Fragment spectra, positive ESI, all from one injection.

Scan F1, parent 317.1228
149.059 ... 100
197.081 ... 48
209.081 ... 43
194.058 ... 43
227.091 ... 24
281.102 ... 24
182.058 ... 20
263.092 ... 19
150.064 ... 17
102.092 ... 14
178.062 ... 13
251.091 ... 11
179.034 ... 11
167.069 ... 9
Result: Ion formula C14H21O8+; adduct and structure open. May be an in-source fragment. It comes off at 2.1 min.
Fragment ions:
  281.102 = C14H17O6+ loss of 2 H2O
  263.092 = C14H15O5+ loss of 3 H2O
  251.091 = C13H15O5+ loss of CH6O3
  227.091 = C11H15O5+ loss of C3H6O3
  209.081 = C11H13O4+ loss of C3H8O4
  197.081 = C10H13O4+ loss of C4H8O4
  194.058 = C10H10O4+•
  182.058 = C9H10O4+•
  178.062 = C10H10O3+•
  167.069 = C9H11O3+ loss of C5H10O5
  149.059 = C9H9O2+ loss of C5H12O6

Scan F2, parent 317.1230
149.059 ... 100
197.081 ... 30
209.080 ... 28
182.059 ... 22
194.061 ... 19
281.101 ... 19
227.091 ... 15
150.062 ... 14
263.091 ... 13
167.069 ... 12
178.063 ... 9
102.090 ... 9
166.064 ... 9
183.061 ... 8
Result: Ion formula C14H21O8+; adduct and structure open. May be an in-source fragment. It comes off at 2.1 min.
Fragment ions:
  281.101 = C14H17O6+ loss of 2 H2O
  263.091 = C14H15O5+ loss of 3 H2O
  227.091 = C11H15O5+ loss of C3H6O3
  209.080 = C11H13O4+ loss of C3H8O4
  197.081 = C10H13O4+ loss of C4H8O4
  167.069 = C9H11O3+ loss of C5H10O5
  149.059 = C9H9O2+ loss of C5H12O6

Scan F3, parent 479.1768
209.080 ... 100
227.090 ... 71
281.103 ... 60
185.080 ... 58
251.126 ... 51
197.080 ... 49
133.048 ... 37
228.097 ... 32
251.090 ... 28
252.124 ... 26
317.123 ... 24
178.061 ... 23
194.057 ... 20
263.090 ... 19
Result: [M+H]+ of C20H30O13. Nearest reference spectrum Kelampayoside A, C1OC(OCC2OC(Oc3cc(OC)c(OC)c(OC)c3)C(O)C(O)C2O)C(O)C1(O)CO; the fit is partial, so an isomer is as likely. Alternative with the same formula: 2-[(3,4,5-trihydroxyoxan-2-yl)oxymethyl]-6-(3,4,5-trimethoxyphenoxy)oxane-3,4,5-triol (COc1cc(OC2OC(COC3OCC(O)C(O)C3O)C(O)C(O)C2O)cc(OC)c1OC). (Organooxygen compounds). It comes off at 2.1 min.
Fragment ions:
  281.103 = C14H17O6+ loss of C6H14O7
  263.090 = C14H15O5+
  251.090 = C13H15O5+
  227.090 = C11H15O5+
  209.080 = C11H13O4+
  197.080 = C10H13O4+
  194.057 = C10H10O4+•
  185.080 = C9H13O4+

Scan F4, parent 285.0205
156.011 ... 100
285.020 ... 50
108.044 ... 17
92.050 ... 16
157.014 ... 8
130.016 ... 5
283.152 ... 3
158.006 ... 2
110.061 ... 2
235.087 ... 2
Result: [M+H]+, C10H9ClN4O2S, Nc1ccc(S(=O)(=O)Nc2ccc(Cl)nn2)cc1, Sulfachloropyridazine [level 2] Could also be Sulfaclozine (Nc1ccc(S(=O)(=O)Nc2cncc(Cl)n2)cc1). Class: Benzenoids / Benzene and substituted derivatives. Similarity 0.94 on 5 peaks. It comes off at 2.5 min.
Fragment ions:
  285.020 = precursor
  156.011 = C6H6NO2S+ loss of C4H4ClN3
  130.016 = C4H5ClN3+ loss of C6H5NO2S
  108.044 = C6H6NO+ loss of C4H4ClN3OS
  92.050 = C6H6N+ loss of C4H4ClN3O2S

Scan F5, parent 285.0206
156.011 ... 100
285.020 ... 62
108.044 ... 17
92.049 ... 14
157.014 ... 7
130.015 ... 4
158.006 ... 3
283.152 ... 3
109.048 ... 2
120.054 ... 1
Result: Sulfachloropyridazine, Nc1ccc(S(=O)(=O)Nc2ccc(Cl)nn2)cc1; C10H9ClN4O2S, [M+H]+. No standard was run. Class: Benzene and substituted derivatives. It comes off at 2.6 min.
Fragment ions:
  285.020 = precursor
  156.011 = C6H6NO2S+ loss of C4H4ClN3
  108.044 = C6H6NO+ loss of C4H4ClN3OS
  92.049 = C6H6N+ loss of C4H4ClN3O2S
Ranked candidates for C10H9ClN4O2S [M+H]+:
  91% Sulfachloropyridazine, Nc1ccc(S(=O)(=O)Nc2ccc(Cl)nn2)cc1
  4% Sulfaclozine, Nc1ccc(S(=O)(=O)Nc2cncc(Cl)n2)cc1
  5% none of these

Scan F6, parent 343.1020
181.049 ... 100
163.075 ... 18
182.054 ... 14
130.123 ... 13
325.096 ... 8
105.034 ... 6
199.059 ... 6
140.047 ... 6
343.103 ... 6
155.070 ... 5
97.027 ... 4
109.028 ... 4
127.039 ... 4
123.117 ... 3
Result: Ion formula C15H19O9+; adduct and structure open. It comes off at 2.7 min.
Fragment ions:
  343.103 = precursor
  199.059 = C9H11O5+ loss of C6H8O4
  181.049 = C9H9O4+ loss of C6H10O5
  163.075 = C10H11O2+ loss of C5H8O7
  155.070 = C8H11O3+ loss of C7H8O6
  109.028 = C6H5O2+

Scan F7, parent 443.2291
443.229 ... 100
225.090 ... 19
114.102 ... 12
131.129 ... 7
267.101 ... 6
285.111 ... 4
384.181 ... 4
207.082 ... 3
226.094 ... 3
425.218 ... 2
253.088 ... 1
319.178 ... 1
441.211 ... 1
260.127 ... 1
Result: Likely formula C23H30N4O5 ([M+H]+, ion C23H31N4O5+). It comes off at 2.8 min.
Fragment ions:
  443.229 = precursor
  425.218 = C23H29N4O4+ loss of H2O
  384.181 = C22H26NO5+ loss of CH5N3
  285.111 = C17H17O4+ loss of C6H14N4O
  267.101 = C17H15O3+ loss of C6H16N4O2
  260.127 = C15H18NO3+ loss of C8H13N3O2
  225.090 = C15H13O2+
  131.129 = C5H15N4+
  114.102 = C5H12N3+

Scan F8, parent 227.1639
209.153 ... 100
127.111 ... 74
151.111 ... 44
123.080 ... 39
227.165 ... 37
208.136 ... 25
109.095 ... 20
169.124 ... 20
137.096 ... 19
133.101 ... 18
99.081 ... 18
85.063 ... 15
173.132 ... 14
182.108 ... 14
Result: Ion formula C13H23O3+; adduct and structure open. It comes off at 2.8 min.
Fragment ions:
  227.165 = precursor
  209.153 = C13H21O2+ loss of H2O
  173.132 = C13H17+ loss of 3 H2O
  151.111 = C10H15O+ loss of C3H8O2
  137.096 = C9H13O+ loss of C4H10O2
  133.101 = C10H13+ loss of C3H10O3
  127.111 = C8H15O+ loss of C5H8O2
  123.080 = C8H11O+ loss of C5H12O2
  99.081 = C6H11O+ loss of C7H12O2
Ranked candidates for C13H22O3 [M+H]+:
  14% 6,6-dimethyl-2,5,10-undecanetrione, CC(=O)CCCC(C)(C)C(=O)CCC(C)=O
  5% C=CCOC1OCC(C)C2(O)CCCC12C
  3% C=CC(=C)CC1(CCO)COC(C)(C)OC1
  78% none of these

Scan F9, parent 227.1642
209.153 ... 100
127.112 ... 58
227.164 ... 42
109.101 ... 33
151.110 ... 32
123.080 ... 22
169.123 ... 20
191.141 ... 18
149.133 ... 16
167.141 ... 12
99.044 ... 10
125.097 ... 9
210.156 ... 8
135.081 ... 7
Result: Likely formula C13H22O3 ([M+H]+, ion C13H23O3+). It comes off at 2.8 min.
Fragment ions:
  227.164 = precursor
  209.153 = C13H21O2+ loss of H2O
  169.123 = C10H17O2+ loss of C3H6O
  149.133 = C11H17+ loss of C2H6O3
  127.112 = C8H15O+ loss of C5H8O2
  123.080 = C8H11O+ loss of C5H12O2
  109.101 = C8H13+ loss of C5H10O3
  99.044 = C5H7O2+ loss of C8H16O
Ranked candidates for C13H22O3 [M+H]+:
  19% 6,6-dimethyl-2,5,10-undecanetrione, CC(=O)CCCC(C)(C)C(=O)CCC(C)=O
  81% none of these

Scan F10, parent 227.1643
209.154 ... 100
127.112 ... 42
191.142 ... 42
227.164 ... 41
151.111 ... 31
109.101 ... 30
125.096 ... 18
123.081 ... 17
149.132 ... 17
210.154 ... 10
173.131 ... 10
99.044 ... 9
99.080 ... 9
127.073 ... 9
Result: Likely formula C13H22O3 ([M+H]+, ion C13H23O3+). It comes off at 2.8 min.
Fragment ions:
  227.164 = precursor
  209.154 = C13H21O2+ loss of H2O
  191.142 = C13H19O+ loss of 2 H2O
  151.111 = C10H15O+ loss of C3H8O2
  149.132 = C11H17+ loss of C2H6O3
  127.112 = C8H15O+ loss of C5H8O2
  125.096 = C8H13O+ loss of C5H10O2
  123.081 = C8H11O+ loss of C5H12O2
  109.101 = C8H13+ loss of C5H10O3
  99.080 = C6H11O+ loss of C7H12O2
  99.044 = C5H7O2+ loss of C8H16O

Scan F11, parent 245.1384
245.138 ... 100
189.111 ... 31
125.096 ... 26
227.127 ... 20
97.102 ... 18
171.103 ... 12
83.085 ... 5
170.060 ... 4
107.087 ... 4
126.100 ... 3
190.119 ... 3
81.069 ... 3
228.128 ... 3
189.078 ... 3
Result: Ion formula C12H21O5+; adduct and structure open. It comes off at 2.8 min.
Fragment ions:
  245.138 = precursor
  227.127 = C12H19O4+ loss of H2O
  189.111 = C9H17O4+ loss of C3H4O
  125.096 = C8H13O+ loss of C4H8O4
  97.102 = C7H13+ loss of C5H8O5
  83.085 = C6H11+ loss of C6H10O5
  81.069 = C6H9+ loss of C6H12O5

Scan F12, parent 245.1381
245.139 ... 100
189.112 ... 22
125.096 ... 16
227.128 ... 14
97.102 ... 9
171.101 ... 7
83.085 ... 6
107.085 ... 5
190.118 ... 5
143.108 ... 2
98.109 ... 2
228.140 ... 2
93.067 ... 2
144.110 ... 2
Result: Ion formula C12H21O5+; adduct and structure open. It comes off at 2.9 min.
Fragment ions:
  245.139 = precursor
  227.128 = C12H19O4+ loss of H2O
  189.112 = C9H17O4+ loss of C3H4O
  171.101 = C9H15O3+ loss of C3H6O2
  125.096 = C8H13O+ loss of C4H8O4
  107.085 = C8H11+ loss of C4H10O5
  97.102 = C7H13+ loss of C5H8O5
  83.085 = C6H11+ loss of C6H10O5

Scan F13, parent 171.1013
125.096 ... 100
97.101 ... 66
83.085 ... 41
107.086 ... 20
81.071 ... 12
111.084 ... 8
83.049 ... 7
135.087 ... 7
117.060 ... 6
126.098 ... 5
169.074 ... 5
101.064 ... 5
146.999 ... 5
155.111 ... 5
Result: Ion formula C9H15O3+; adduct and structure open. It comes off at 3.0 min.
Fragment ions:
  125.096 = C8H13O+ loss of CH2O2
  107.086 = C8H11+ loss of CH2O2 + H2O
  97.101 = C7H13+ loss of C2H2O3
  83.085 = C6H11+ loss of C3H4O3
  83.049 = C5H7O+ loss of C4H8O2
  81.071 = C6H9+ loss of C3H6O3

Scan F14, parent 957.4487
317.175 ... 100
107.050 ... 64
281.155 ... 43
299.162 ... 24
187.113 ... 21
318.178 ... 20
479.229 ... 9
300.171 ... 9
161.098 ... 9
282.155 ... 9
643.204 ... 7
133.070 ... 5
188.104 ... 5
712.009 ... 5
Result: Ion formula C50H69O18+; adduct and structure open. It comes off at 3.0 min.
Fragment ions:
  643.204 = C32H35O14+
  479.229 = C25H35O9+
  317.175 = C19H25O4+
  299.162 = C19H23O3+
  281.155 = C19H21O2+
  187.113 = C13H15O+
  107.050 = C7H7O+
Ranked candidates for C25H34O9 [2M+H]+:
  30% OCC1OC(OC(CCc2ccc(O)cc2)CC(O)CCc2ccc(O)cc2)C(O)C(O)C1O
  70% none of these

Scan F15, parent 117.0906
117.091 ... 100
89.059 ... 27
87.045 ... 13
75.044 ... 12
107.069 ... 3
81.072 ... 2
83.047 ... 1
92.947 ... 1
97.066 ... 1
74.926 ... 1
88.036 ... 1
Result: Likely formula C6H12O2 ([M+H]+, ion C6H13O2+). Class: Fatty Acyls. It comes off at 3.3 min.
Fragment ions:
  117.091 = precursor
  89.059 = C4H9O2+ loss of C2H4
  87.045 = C4H7O2+ loss of C2H6
  75.044 = C3H7O2+ loss of C3H6
Ranked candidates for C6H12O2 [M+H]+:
  37% hexanoate, CCCCCC(=O)O
  7% 4-Methylvaleric acid, CC(C)CCC(=O)O
  4% 2-Methylvaleric Acid, CCCC(C)C(=O)O
  3% 2,2-dimethylbutyric acid, CCC(C)(C)C(=O)O
  3% 2-ethylbutyric acid, CCC(CC)C(=O)O
  46% none of these

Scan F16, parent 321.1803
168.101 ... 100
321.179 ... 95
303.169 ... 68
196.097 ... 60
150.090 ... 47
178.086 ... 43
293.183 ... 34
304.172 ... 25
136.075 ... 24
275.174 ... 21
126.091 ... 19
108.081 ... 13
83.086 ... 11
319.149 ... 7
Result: Likely formula C17H24N2O4 ([M+H]+, ion C17H25N2O4+). It comes off at 3.3 min.
Fragment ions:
  321.179 = precursor
  303.169 = C17H23N2O3+ loss of H2O
  275.174 = C16H23N2O2+ loss of CH2O2
  196.097 = C10H14NO3+ loss of C7H11NO
  178.086 = C10H12NO2+ loss of C7H13NO2
  168.101 = C9H14NO2+ loss of C8H11NO2
  150.090 = C9H12NO+ loss of C8H13NO3
  136.075 = C8H10NO+ loss of C9H15NO3
  126.091 = C7H12NO+ loss of C10H13NO3
  108.081 = C7H10N+
  83.086 = C6H11+

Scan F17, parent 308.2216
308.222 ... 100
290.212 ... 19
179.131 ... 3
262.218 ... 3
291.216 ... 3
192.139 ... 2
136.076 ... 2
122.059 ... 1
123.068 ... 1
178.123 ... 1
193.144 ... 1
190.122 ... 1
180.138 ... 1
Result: Likely formula C18H29NO3 ([M+H]+, ion C18H30NO3+). Class: Pyridines and derivatives. It comes off at 3.6 min.
Fragment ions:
  308.222 = precursor
  290.212 = C18H28NO2+ loss of H2O
  262.218 = C17H28NO+ loss of CH2O2
  192.139 = C12H18NO+ loss of C6H12O2
  179.131 = C11H17NO+•
  136.076 = C8H10NO+ loss of C10H20O2
  122.059 = C7H8NO+ loss of C11H22O2

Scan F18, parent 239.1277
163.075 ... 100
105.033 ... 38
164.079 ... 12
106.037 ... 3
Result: Likely formula C13H18O4 ([M+H]+, ion C13H19O4+). Class: Benzene and substituted derivatives. It comes off at 3.8 min.
Fragment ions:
  163.075 = C10H11O2+ loss of C3H8O2
  105.033 = C7H5O+ loss of C6H14O3
Ranked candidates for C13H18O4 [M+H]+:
  30% 1-(2-hydroxypropoxy)propan-2-yl benzoate, CC(O)COCC(C)OC(=O)c1ccccc1
  12% 3-(3-hydroxypropoxy)propyl benzoate, O=C(OCCCOCCCO)c1ccccc1
  6% 2-(2-hydroxypropoxy)propyl benzoate, CC(O)COC(C)COC(=O)c1ccccc1
  6% 1-(1-hydroxypropan-2-yloxy)propan-2-yl benzoate, CC(CO)OCC(C)OC(=O)c1ccccc1
  3% 2-(1-hydroxypropan-2-yloxy)propyl benzoate, CC(CO)OC(C)COC(=O)c1ccccc1
  43% none of these

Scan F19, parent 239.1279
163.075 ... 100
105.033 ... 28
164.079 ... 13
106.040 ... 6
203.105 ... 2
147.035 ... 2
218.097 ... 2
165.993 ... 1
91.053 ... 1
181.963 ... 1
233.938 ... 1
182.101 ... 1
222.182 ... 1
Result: Likely formula C13H18O4 ([M+H]+, ion C13H19O4+). Class: Benzene and substituted derivatives. It comes off at 3.8 min.
Fragment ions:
  163.075 = C10H11O2+ loss of C3H8O2
  105.033 = C7H5O+ loss of C6H14O3
Ranked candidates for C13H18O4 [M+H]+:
  30% 1-(2-hydroxypropoxy)propan-2-yl benzoate, CC(O)COCC(C)OC(=O)c1ccccc1
  12% 3-(3-hydroxypropoxy)propyl benzoate, O=C(OCCCOCCCO)c1ccccc1
  6% 2-(2-hydroxypropoxy)propyl benzoate, CC(O)COC(C)COC(=O)c1ccccc1
  6% 1-(1-hydroxypropan-2-yloxy)propan-2-yl benzoate, CC(CO)OCC(C)OC(=O)c1ccccc1
  3% 2-(1-hydroxypropan-2-yloxy)propyl benzoate, CC(CO)OC(C)COC(=O)c1ccccc1
  43% none of these

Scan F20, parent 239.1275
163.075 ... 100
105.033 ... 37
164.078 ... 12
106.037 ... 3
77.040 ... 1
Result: Likely formula C13H18O4 ([M+H]+, ion C13H19O4+). Class: Benzene and substituted derivatives. It comes off at 3.9 min.
Fragment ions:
  163.075 = C10H11O2+ loss of C3H8O2
  105.033 = C7H5O+ loss of C6H14O3
Ranked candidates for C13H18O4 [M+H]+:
  19% 1-(2-hydroxypropoxy)propan-2-yl benzoate, CC(O)COCC(C)OC(=O)c1ccccc1
  9% 1-(1-hydroxypropan-2-yloxy)propan-2-yl benzoate, CC(CO)OCC(C)OC(=O)c1ccccc1
  8% 2-(2-hydroxypropoxy)propyl benzoate, CC(O)COC(C)COC(=O)c1ccccc1
  6% 3-(3-hydroxypropoxy)propyl benzoate, O=C(OCCCOCCCO)c1ccccc1
  4% 2-(1-hydroxypropan-2-yloxy)propyl benzoate, CC(CO)OC(C)COC(=O)c1ccccc1
  54% none of these

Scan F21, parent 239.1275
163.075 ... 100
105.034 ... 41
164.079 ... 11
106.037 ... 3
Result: Likely formula C13H18O4 ([M+H]+, ion C13H19O4+). Class: Benzene and substituted derivatives. It comes off at 3.9 min.
Fragment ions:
  163.075 = C10H11O2+ loss of C3H8O2
  105.034 = C7H5O+ loss of C6H14O3
Ranked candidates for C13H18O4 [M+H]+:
  30% 1-(2-hydroxypropoxy)propan-2-yl benzoate, CC(O)COCC(C)OC(=O)c1ccccc1
  12% 3-(3-hydroxypropoxy)propyl benzoate, O=C(OCCCOCCCO)c1ccccc1
  6% 2-(2-hydroxypropoxy)propyl benzoate, CC(O)COC(C)COC(=O)c1ccccc1
  6% 1-(1-hydroxypropan-2-yloxy)propan-2-yl benzoate, CC(CO)OCC(C)OC(=O)c1ccccc1
  3% 2-(1-hydroxypropan-2-yloxy)propyl benzoate, CC(CO)OC(C)COC(=O)c1ccccc1
  43% none of these

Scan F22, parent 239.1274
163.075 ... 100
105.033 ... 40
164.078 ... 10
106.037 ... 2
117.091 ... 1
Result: Likely formula C13H18O4 ([M+H]+, ion C13H19O4+). Class: Benzene and substituted derivatives. It comes off at 3.9 min.
Fragment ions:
  163.075 = C10H11O2+ loss of C3H8O2
  105.033 = C7H5O+ loss of C6H14O3
Ranked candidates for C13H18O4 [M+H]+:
  30% 1-(2-hydroxypropoxy)propan-2-yl benzoate, CC(O)COCC(C)OC(=O)c1ccccc1
  12% 3-(3-hydroxypropoxy)propyl benzoate, O=C(OCCCOCCCO)c1ccccc1
  6% 2-(2-hydroxypropoxy)propyl benzoate, CC(O)COC(C)COC(=O)c1ccccc1
  6% 1-(1-hydroxypropan-2-yloxy)propan-2-yl benzoate, CC(CO)OCC(C)OC(=O)c1ccccc1
  3% 2-(1-hydroxypropan-2-yloxy)propyl benzoate, CC(CO)OC(C)COC(=O)c1ccccc1
  43% none of these

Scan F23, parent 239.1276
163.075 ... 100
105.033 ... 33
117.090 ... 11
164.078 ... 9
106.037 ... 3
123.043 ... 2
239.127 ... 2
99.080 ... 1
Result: Likely formula C13H18O4 ([M+H]+, ion C13H19O4+). Class: Benzene and substituted derivatives. It comes off at 3.9 min.
Fragment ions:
  239.127 = precursor
  163.075 = C10H11O2+ loss of C3H8O2
  117.090 = C6H13O2+ loss of C7H6O2
  105.033 = C7H5O+ loss of C6H14O3
Ranked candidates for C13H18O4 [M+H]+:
  30% 1-(2-hydroxypropoxy)propan-2-yl benzoate, CC(O)COCC(C)OC(=O)c1ccccc1
  12% 3-(3-hydroxypropoxy)propyl benzoate, O=C(OCCCOCCCO)c1ccccc1
  6% 2-(2-hydroxypropoxy)propyl benzoate, CC(O)COC(C)COC(=O)c1ccccc1
  6% 1-(1-hydroxypropan-2-yloxy)propan-2-yl benzoate, CC(CO)OCC(C)OC(=O)c1ccccc1
  3% 2-(1-hydroxypropan-2-yloxy)propyl benzoate, CC(CO)OC(C)COC(=O)c1ccccc1
  43% none of these

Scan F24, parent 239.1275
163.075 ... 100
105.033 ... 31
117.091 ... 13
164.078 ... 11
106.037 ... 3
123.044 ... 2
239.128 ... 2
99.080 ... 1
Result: Likely formula C13H18O4 ([M+H]+, ion C13H19O4+). Class: Benzene and substituted derivatives. It comes off at 4.0 min.
Fragment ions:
  239.128 = precursor
  163.075 = C10H11O2+ loss of C3H8O2
  117.091 = C6H13O2+ loss of C7H6O2
  105.033 = C7H5O+ loss of C6H14O3
Ranked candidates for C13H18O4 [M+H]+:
  30% 1-(2-hydroxypropoxy)propan-2-yl benzoate, CC(O)COCC(C)OC(=O)c1ccccc1
  12% 3-(3-hydroxypropoxy)propyl benzoate, O=C(OCCCOCCCO)c1ccccc1
  6% 2-(2-hydroxypropoxy)propyl benzoate, CC(O)COC(C)COC(=O)c1ccccc1
  6% 1-(1-hydroxypropan-2-yloxy)propan-2-yl benzoate, CC(CO)OCC(C)OC(=O)c1ccccc1
  3% 2-(1-hydroxypropan-2-yloxy)propyl benzoate, CC(CO)OC(C)COC(=O)c1ccccc1
  43% none of these

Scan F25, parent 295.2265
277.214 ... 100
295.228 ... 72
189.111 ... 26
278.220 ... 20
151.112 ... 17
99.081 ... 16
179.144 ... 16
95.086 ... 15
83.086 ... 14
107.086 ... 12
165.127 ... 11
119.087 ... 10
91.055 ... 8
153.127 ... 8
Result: Ion formula C18H31O3+; adduct and structure open. Class: Fatty Acyls. It comes off at 4.0 min.
Fragment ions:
  295.228 = precursor
  277.214 = C18H29O2+ loss of H2O
  179.144 = C12H19O+ loss of C6H12O2
  165.127 = C11H17O+ loss of C7H14O2
  153.127 = C10H17O+ loss of C8H14O2
  151.112 = C10H15O+ loss of C8H16O2
  107.086 = C8H11+ loss of C10H20O3
  99.081 = C6H11O+ loss of C12H20O2
  95.086 = C7H11+
  83.086 = C6H11+

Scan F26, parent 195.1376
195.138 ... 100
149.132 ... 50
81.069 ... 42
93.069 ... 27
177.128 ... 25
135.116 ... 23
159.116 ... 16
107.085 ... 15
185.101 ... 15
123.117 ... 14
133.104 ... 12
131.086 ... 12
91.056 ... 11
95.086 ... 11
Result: Ion formula C12H19O2+; adduct and structure open. It comes off at 4.0 min.
Fragment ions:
  195.138 = precursor
  177.128 = C12H17O+ loss of H2O
  159.116 = C12H15+ loss of 2 H2O
  149.132 = C11H17+ loss of CH2O2
  135.116 = C10H15+ loss of C2H4O2
  131.086 = C10H11+ loss of C2H8O2
  123.117 = C9H15+ loss of C3H4O2
  107.085 = C8H11+ loss of C4H8O2
  95.086 = C7H11+ loss of C5H8O2
  93.069 = C7H9+ loss of C5H10O2
  81.069 = C6H9+ loss of C6H10O2

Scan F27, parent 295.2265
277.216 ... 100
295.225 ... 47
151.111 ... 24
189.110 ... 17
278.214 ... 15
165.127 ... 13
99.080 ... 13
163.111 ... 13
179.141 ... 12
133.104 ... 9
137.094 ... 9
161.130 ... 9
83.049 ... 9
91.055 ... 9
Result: Ion formula C18H31O3+; adduct and structure open. It comes off at 4.0 min.
Fragment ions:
  295.225 = precursor
  277.216 = C18H29O2+ loss of H2O
  165.127 = C11H17O+ loss of C7H14O2
  163.111 = C11H15O+ loss of C7H16O2
  151.111 = C10H15O+ loss of C8H16O2
  99.080 = C6H11O+ loss of C12H20O2
  91.055 = C7H7+
  83.049 = C5H7O+

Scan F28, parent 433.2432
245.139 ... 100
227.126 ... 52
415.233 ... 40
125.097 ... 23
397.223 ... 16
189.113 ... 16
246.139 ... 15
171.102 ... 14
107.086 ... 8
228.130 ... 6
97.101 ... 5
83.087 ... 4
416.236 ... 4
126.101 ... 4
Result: Best ion formula, uncertain: C21H37O9+. It comes off at 4.1 min.
Fragment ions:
  415.233 = C21H35O8+ loss of H2O
  397.223 = C21H33O7+ loss of 2 H2O
  245.139 = C12H21O5+ loss of C9H16O4
  227.126 = C12H19O4+
  171.102 = C9H15O3+
  125.097 = C8H13O+
  107.086 = C8H11+
  97.101 = C7H13+

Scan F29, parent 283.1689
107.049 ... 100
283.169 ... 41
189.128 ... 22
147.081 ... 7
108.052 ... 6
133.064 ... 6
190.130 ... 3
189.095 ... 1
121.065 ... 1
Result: Ion formula C19H23O2+; adduct and structure open. It comes off at 4.2 min.
Fragment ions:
  283.169 = precursor
  189.128 = C13H17O+ loss of C6H6O
  147.081 = C10H11O+ loss of C9H12O
  133.064 = C9H9O+ loss of C10H14O
  107.049 = C7H7O+ loss of C12H16O

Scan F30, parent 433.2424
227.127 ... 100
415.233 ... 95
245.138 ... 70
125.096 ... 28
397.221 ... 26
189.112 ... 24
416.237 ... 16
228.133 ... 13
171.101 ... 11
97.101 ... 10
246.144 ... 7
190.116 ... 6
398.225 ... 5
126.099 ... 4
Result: Best ion formula, uncertain: C21H37O9+. It comes off at 4.2 min.
Fragment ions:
  415.233 = C21H35O8+ loss of H2O
  397.221 = C21H33O7+ loss of 2 H2O
  245.138 = C12H21O5+ loss of C9H16O4
  227.127 = C12H19O4+
  189.112 = C9H17O4+
  171.101 = C9H15O3+
  125.096 = C8H13O+
  97.101 = C7H13+

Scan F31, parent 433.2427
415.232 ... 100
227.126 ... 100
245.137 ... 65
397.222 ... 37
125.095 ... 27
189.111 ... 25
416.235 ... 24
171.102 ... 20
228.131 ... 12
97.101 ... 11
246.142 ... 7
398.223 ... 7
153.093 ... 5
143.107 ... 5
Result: Best ion formula, uncertain: C21H37O9+. It comes off at 4.2 min.
Fragment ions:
  415.232 = C21H35O8+ loss of H2O
  397.222 = C21H33O7+ loss of 2 H2O
  245.137 = C12H21O5+ loss of C9H16O4
  227.126 = C12H19O4+
  189.111 = C9H17O4+
  171.102 = C9H15O3+
  143.107 = C8H15O2+
  125.095 = C8H13O+
  97.101 = C7H13+

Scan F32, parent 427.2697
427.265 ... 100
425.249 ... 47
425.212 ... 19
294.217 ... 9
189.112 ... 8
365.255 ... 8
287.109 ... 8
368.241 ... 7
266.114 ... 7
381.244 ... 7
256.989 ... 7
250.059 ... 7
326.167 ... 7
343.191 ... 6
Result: Not annotated. It comes off at 4.2 min.

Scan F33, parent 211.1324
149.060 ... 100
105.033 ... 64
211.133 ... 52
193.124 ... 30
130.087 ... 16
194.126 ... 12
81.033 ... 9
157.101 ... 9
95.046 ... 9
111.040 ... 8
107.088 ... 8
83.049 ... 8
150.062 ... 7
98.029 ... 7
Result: Ion formula C12H19O3+; adduct and structure open. It comes off at 4.2 min.
Fragment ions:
  211.133 = precursor
  157.101 = C12H13+ loss of 3 H2O
  149.060 = C9H9O2+ loss of C3H10O
  105.033 = C7H5O+ loss of C5H14O2
  83.049 = C5H7O+ loss of C7H12O2
  81.033 = C5H5O+ loss of C7H14O2

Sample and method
Sample origin: Homo sapiens
Mass spectrometer: maXis
Preparation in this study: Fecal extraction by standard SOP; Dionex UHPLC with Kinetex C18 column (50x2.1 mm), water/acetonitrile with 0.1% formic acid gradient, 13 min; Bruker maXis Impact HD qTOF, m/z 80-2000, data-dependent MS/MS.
Material: feces
Study: Danone fermentation study
